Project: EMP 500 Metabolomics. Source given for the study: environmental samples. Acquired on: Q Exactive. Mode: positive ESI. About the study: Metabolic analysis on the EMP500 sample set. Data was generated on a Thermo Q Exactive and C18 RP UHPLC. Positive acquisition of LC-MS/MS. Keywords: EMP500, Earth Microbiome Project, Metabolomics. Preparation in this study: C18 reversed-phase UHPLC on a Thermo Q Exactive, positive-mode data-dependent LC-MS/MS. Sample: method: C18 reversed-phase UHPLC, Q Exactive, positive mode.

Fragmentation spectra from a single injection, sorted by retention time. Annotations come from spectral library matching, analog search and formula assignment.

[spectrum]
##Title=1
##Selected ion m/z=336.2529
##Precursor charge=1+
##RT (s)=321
336.2533|100 (precursor), 305.2107|4 (C19H29O3+), 224.1284|43 (C12H18NO3+), 203.1284|3, 179.1066|4 (C11H15O2+),
115.0755|6 (C6H11O2+), 109.1012|3 (C8H13+), 101.0599|4 (C5H9O2+), 95.0856|3 (C7H11+), 83.0493|4 (C5H7O+)
Interpretation: Ion C20H34NO3+, likely [M+H]+ of C20H33NO3; structure open.

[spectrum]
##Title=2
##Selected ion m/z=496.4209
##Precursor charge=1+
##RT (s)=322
283.1750|54 (C12H27O7+), 195.1229|4 (C8H19O5+), 177.1128|17, 133.0861|55, 101.0710|4,
95.0858|5 (C7H11+), 89.0598|100, 81.0702|3, 71.0859|4, 57.0705|4 (C4H9+)
Interpretation: Ion C26H58NO7+, likely [M+NH4]+ of C26H54O7; structure open. Likely class: Organooxygen compounds.
Candidates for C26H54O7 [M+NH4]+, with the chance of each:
- 3,6,9,12,15,18-Hexaoxadotriacontan-1-ol, CCCCCCCCCCCCCCOCCOCCOCCOCCOCCOCCO: 30%
- CCCCCCCCCCCCC(C)OCCOCCOCCOCCOCCOCCO (in silico): 7%
- none of these: 63%

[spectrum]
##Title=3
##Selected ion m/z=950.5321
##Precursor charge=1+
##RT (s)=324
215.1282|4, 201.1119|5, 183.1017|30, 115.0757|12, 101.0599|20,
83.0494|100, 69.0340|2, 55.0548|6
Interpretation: No confident match or formula.

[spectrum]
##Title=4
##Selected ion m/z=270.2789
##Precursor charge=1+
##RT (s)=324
270.2791|100 (precursor), 229.2359|32, 228.2324|93 (C14H30NO+), 84.0810|7 (C5H10N+), 83.0857|7 (C6H11+),
71.0858|9 (C5H11+), 70.0655|7 (C4H8N+), 69.0703|8 (C5H9+), 57.0704|12 (C4H9+), 55.0548|5 (C4H7+)
Interpretation: Ion C17H36NO+, likely [M+H]+ of C17H35NO; structure open.

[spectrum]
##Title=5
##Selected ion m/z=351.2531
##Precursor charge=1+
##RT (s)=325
351.2491|37, 323.2583|25 (C20H35O3+), 319.2269|100 (C20H31O3+), 277.2163|23 (C18H29O2+), 165.1125|53 (C7H17O4+),
137.0599|17 (C8H9O2+), 103.0755|69 (C5H11O2+), 95.0856|20 (C7H11+), 89.0599|27, 59.0497|43 (C3H7O+)
Interpretation: The ion is C21H35O4+.

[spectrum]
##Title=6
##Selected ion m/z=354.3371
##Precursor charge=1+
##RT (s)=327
308.8995|50, 111.1169|41 (C8H15+), 109.1014|66 (C8H13+), 97.1012|77 (C7H13+), 95.0856|97 (C7H11+),
83.0857|100 (C6H11+), 81.0701|93 (C6H9+), 69.0703|84 (C5H9+), 67.0546|38 (C5H7+), 57.0704|47 (C4H9+)
Interpretation: The ion is C22H44NO2+.

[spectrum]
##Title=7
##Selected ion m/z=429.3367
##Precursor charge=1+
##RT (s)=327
411.3259|17 (C28H43O2+), 241.1952|13 (C18H25+), 191.1069|13, 125.1325|11 (C9H17+), 109.1013|11 (C8H13+),
95.0857|12 (C7H11+), 83.0857|26 (C6H11+), 81.0702|11 (C6H9+), 69.0703|100 (C5H9+), 57.0704|21 (C4H9+)
Interpretation: Tentative: Ergosterol peroxide (C28H44O3, [M+H]+), C(C)(C=CC(C)C1CCC2C1(C)CCC1C23C=CC2(CC(O)CCC12C)OO3)C(C)C, or a close isomer.

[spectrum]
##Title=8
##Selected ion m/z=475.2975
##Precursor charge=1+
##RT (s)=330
420.2389|2, 419.2353|17 (C24H36O4P+), 364.1760|10, 363.1726|100 (C20H28O4P+), 308.1123|5,
307.1091|68 (C16H20O4P+), 252.0502|4, 251.0469|83 (C12H12O4P+), 57.0704|19 (C4H9+)
Interpretation: Ion C28H44O4P+, likely [M+H]+ of C28H43O4P; structure open. Likely class: Organic phosphoric acids and derivatives.
Candidates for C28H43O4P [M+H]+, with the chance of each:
- bis(2,4-ditert-butylphenyl) hydrogen phosphate, CC(C)(C)c1ccc(OP(=O)(O)Oc2ccc(C(C)(C)C)cc2C(C)(C)C)c(C(C)(C)C)c1: 30%
- bis(2,6-ditert-butylphenyl) hydrogen phosphate, CC(C)(C)c1cccc(C(C)(C)C)c1OP(=O)(O)Oc1c(C(C)(C)C)cccc1C(C)(C)C: 7%
- CC(C)(C)CC(C)(C)c1ccc(OP(=O)(O)Oc2ccc(C(C)(C)CC(C)(C)C)cc2)cc1: 4%
- bis(3,5-ditert-butylphenyl) hydrogen phosphate, CC(C)(C)c1cc(OP(=O)(O)Oc2cc(C(C)(C)C)cc(C(C)(C)C)c2)cc(C(C)(C)C)c1: 3%
- none of these: 56%

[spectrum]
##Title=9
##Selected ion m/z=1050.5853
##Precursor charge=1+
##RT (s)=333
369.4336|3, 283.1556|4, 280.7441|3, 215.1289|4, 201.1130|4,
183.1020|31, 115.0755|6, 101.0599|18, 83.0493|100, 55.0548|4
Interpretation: Unknown.

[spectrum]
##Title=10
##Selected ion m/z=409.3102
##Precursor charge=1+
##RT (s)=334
409.3084|100 (precursor), 229.1594|18 (C16H21O+), 173.0970|10 (C12H13O+), 123.1175|9 (C9H15+), 121.1013|11 (C9H13+),
109.1021|10 (C8H13+), 95.0855|16 (C7H11+), 83.0858|14 (C6H11+), 69.0703|26 (C5H9+), 57.0704|25 (C4H9+)
Interpretation: Ion formula probably C28H41O2+.

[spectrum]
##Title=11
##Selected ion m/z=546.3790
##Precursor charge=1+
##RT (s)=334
546.3792|4 (precursor), 469.3315|6 (C30H45O4+), 386.2762|12, 385.2742|100 (C25H37O3+), 343.2628|16 (C23H35O2+),
95.0856|4, 89.0600|5, 57.0704|32 (C4H9+)
Interpretation: Ion C32H52NO6+, likely [M+NH4]+ of C32H48O6; structure open.

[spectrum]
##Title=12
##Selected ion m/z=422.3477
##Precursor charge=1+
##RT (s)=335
223.1188|9 (C9H19O6+), 195.1229|66 (C8H19O5+), 133.0860|39, 109.1014|20 (C8H13+), 95.0856|26 (C7H11+),
89.0598|100, 85.1013|16 (C6H13+), 73.0287|73 (C3H5O2+), 71.0858|37 (C5H11+), 57.0703|44 (C4H9+)
Interpretation: Ion C22H48NO6+, likely [M+NH4]+ of C22H44O6; structure open.
Candidates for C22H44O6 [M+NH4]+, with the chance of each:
- CCCCCCCCCCCCCOCCOCCOCCOCCOC=O (in silico): 20%
- none of these: 80%

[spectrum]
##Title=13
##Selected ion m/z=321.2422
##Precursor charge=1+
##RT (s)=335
321.2424|100 (precursor), 289.2156|28 (C19H29O2+), 265.1791|17 (C16H25O3+), 165.1278|21 (C11H17O+), 119.0857|8 (C9H11+),
109.0649|49 (C7H9O+), 97.0650|12 (C6H9O+), 95.0857|14 (C7H11+), 81.0700|10 (C6H9+), 69.0702|10 (C5H9+)
Interpretation: Ion C20H33O3+, likely [M+H]+ of C20H32O3; structure open.

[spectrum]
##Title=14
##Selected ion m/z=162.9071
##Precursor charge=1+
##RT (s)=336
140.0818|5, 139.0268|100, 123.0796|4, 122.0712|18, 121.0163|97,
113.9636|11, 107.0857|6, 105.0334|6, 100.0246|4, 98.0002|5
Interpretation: No confident match or formula.

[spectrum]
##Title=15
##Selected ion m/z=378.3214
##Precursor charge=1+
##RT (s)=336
179.0915|14 (C7H15O5+), 156.1390|11 (C9H18NO+), 151.0966|39 (C6H15O4+), 133.0862|7, 95.0856|8 (C7H11+),
89.0598|38, 85.1013|15 (C6H13+), 73.0287|100 (C3H5O2+), 71.0859|14 (C5H11+), 57.0704|33 (C4H9+)
Interpretation: Ion C20H44NO5+, likely [M+NH4]+ of C20H40O5; structure open.
Candidates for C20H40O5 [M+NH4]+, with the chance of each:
- CCCCCCCCCCCCCOCCOCCOCCOC=O (in silico): 17%
- none of these: 83%

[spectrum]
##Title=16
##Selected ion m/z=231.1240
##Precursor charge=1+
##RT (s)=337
231.1237|100 (precursor), 197.1567|6, 190.0966|16 (C10H12N3O+), 189.1145|14 (C10H13N4+), 150.0660|9 (C7H8N3O+),
149.0713|17 (C8H9N2O+), 148.0869|19 (C8H10N3+), 107.0606|11 (C6H7N2+), 83.0604|6 (C4H7N2+), 72.0811|3 (C4H10N+)
Interpretation: The ion is C12H15N4O+.

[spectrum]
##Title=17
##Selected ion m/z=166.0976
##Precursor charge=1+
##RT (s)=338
166.0975|48 (precursor), 149.0714|6 (C8H9N2O+), 148.0869|10 (C8H10N3+), 125.0823|10, 125.0711|11 (C6H9N2O+),
124.0871|100 (C6H10N3+), 123.0918|3, 84.0446|8 (C4H6NO+), 83.0606|8 (C4H7N2+), 59.0609|3
Interpretation: Ion C8H12N3O+, likely [M+H]+ of C8H11N3O; structure open.
Candidates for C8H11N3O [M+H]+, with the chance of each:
- N-(2,5-dimethylpyrimidin-4-yl)acetamide, CC(=O)Nc1nc(C)ncc1C (in silico): 9%
- CC(=O)Nc1cnc(C)nc1C (in silico): 4%
- CC(=O)Nc1nc(C)cnc1C (in silico): 4%
- none of these: 83%

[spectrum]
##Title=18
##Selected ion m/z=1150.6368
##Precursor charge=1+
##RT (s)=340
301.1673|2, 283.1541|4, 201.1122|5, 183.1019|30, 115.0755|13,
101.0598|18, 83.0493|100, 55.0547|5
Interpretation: No confident match or formula.

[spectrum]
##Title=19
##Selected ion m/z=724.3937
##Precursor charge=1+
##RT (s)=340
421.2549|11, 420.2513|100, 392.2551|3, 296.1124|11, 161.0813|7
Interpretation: No confident match or formula.

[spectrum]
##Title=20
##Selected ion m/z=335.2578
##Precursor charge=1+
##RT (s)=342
335.2579|100 (precursor), 279.1947|10 (C17H27O3+), 179.1430|38 (C12H19O+), 151.1121|5 (C10H15O+), 123.0807|23 (C8H11O+),
101.0599|5 (C5H9O2+), 95.0856|14 (C7H11+), 83.0494|10 (C5H7O+), 81.0701|9 (C6H9+), 80.9481|10
Interpretation: The ion is C21H35O3+.

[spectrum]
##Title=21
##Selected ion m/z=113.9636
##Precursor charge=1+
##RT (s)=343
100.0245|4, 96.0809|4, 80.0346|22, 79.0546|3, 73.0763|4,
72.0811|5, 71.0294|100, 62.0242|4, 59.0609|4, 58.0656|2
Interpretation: Unknown.

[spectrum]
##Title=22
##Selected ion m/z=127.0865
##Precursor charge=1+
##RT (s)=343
127.0867|100 (precursor), 109.0285|12, 99.0919|21 (C5H11N2+), 86.0603|18 (C4H8NO+), 85.0761|43 (C4H9N2+),
85.0398|69 (C3H5N2O+), 82.0653|11 (C5H8N+), 69.0339|23 (C4H5O+), 68.0498|26 (C4H6N+), 59.0609|84 (C2H7N2+)
Interpretation: Ion C6H11N2O+, likely [M+H]+ of C6H10N2O; structure open.
Candidates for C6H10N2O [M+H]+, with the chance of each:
- 2,4-dimethyl-4,5-dihydro-1H-pyrimidin-6-one, CC1=NC(C)CC(=O)N1: 27%
- 2-methyl-1,4,5,6-tetrahydro-1,3-diazepin-7-one, CC1=NCCCC(=O)N1: 6%
- none of these: 67%

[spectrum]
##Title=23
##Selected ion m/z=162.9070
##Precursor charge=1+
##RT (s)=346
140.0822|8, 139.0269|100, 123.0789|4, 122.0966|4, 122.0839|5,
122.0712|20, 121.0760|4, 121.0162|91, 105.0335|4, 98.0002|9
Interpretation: Unknown.

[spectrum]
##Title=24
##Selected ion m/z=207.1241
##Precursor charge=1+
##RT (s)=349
207.1251|41 (precursor), 190.0970|13 (C10H12N3O+), 166.0978|43 (C8H12N3O+), 165.1138|100 (C8H13N4+), 149.0711|16 (C8H9N2O+),
148.0870|33 (C8H10N3+), 124.0871|23 (C6H10N3+), 115.9641|19, 83.0606|17 (C4H7N2+), 80.9481|26
Interpretation: The ion is C10H15N4O+.

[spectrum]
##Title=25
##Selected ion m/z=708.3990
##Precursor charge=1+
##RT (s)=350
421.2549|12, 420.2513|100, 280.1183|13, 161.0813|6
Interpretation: Unassigned.

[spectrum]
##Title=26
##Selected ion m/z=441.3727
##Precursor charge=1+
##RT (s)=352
441.3731|100 (precursor), 423.3635|76 (C30H47O+), 405.3510|33 (C30H45+), 205.1585|35 (C14H21O+), 203.1434|71 (C14H19O+),
187.1480|40 (C14H19+), 123.1171|38 (C9H15+), 121.1014|43 (C9H13+), 109.1013|59 (C8H13+), 95.0857|57 (C7H11+)
Interpretation: The ion is C30H49O2+.

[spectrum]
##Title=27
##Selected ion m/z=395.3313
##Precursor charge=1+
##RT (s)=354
395.3311|11 (precursor), 377.3188|8 (C28H41+), 293.2267|10 (C22H29+), 251.1796|14 (C19H23+), 211.1487|10 (C16H19+),
125.1328|8 (C9H17+), 83.0856|29 (C6H11+), 81.0703|10 (C6H9+), 69.0703|100 (C5H9+), 57.0704|23 (C4H9+)
Interpretation: The ion is C28H43O+. Likely class: Steroids and steroid derivatives.

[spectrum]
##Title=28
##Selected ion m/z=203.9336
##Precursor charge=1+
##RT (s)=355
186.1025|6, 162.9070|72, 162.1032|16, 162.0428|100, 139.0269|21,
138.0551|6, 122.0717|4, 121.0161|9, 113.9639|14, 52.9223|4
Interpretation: Unassigned.

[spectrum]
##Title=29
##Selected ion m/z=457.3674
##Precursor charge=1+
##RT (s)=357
457.3733|18 (precursor), 440.3620|15, 439.3576|100 (C30H47O2+), 411.3621|20 (C29H47O+), 243.2110|19 (C18H27+),
175.1483|11 (C13H19+), 137.1326|19 (C10H17+), 109.1011|10 (C8H13+), 95.0856|17 (C7H11+), 81.0702|11 (C6H9+)
Interpretation: Ion C30H49O3+, likely [M+H]+ of C30H48O3; structure open.

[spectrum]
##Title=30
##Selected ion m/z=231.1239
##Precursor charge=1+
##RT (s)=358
231.1241|100 (precursor), 190.0972|9 (C10H12N3O+), 189.1137|12 (C10H13N4+), 150.0665|14 (C7H8N3O+), 149.0710|11 (C8H9N2O+),
148.0867|15 (C8H10N3+), 125.0713|3 (C6H9N2O+), 107.0604|8 (C6H7N2+), 83.0605|7 (C4H7N2+), 82.0653|4 (C5H8N+)
Interpretation: The ion is C12H15N4O+.
